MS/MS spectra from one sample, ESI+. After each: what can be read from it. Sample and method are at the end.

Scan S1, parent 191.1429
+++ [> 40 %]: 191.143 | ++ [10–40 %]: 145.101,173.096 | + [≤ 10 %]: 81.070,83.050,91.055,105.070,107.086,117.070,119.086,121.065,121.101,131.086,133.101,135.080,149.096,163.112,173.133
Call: Assigned ions: 131.086 C10H11+, 121.065 C8H9O+, 81.070 C6H9+. Ion formula C13H19O+; adduct and structure open. RT = 555 s

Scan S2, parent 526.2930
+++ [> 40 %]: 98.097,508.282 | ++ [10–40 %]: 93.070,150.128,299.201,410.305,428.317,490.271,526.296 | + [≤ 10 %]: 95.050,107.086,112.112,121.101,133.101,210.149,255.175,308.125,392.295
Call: Main product ions: 508.282 C27H43NO6P+, 428.317 C27H42NO3+, 299.201 C20H27O2+, 150.128 C10H16N+, 98.097 C6H12N+, 93.070 C7H9+. Ion C27H45NO7P+, likely [M+H]+ of C27H44NO7P; structure open. RT = 557 s

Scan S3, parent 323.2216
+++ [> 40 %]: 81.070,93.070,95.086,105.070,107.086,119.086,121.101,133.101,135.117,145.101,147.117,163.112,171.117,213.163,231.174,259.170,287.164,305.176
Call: Fragments: 231.174 C16H23O+, 163.112 C11H15O+, 147.117 C11H15+, 119.086 C9H11+. Ion formula C19H31O4+; adduct and structure open. RT = 559 s

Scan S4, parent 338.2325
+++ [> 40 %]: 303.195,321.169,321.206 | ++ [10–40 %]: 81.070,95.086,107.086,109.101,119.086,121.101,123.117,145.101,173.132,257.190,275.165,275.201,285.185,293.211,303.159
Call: Fragment formulas: 321.206 C19H29O4+, 275.201 C18H27O2+, 123.117 C9H15+, 109.101 C8H13+. Ion C19H32NO4+, likely [M+NH4]+ of C19H28O4; structure open. RT = 560 s

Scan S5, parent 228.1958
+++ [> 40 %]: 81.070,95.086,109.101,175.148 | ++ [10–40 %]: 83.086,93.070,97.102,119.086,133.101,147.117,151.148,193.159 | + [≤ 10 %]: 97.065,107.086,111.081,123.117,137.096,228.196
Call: Ion formula C13H26NO2+; adduct and structure open. Class: Fatty Acyls. RT = 561 s

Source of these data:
Source given for the study: environmental samples
Mass spectrometer: Q Exactive
Study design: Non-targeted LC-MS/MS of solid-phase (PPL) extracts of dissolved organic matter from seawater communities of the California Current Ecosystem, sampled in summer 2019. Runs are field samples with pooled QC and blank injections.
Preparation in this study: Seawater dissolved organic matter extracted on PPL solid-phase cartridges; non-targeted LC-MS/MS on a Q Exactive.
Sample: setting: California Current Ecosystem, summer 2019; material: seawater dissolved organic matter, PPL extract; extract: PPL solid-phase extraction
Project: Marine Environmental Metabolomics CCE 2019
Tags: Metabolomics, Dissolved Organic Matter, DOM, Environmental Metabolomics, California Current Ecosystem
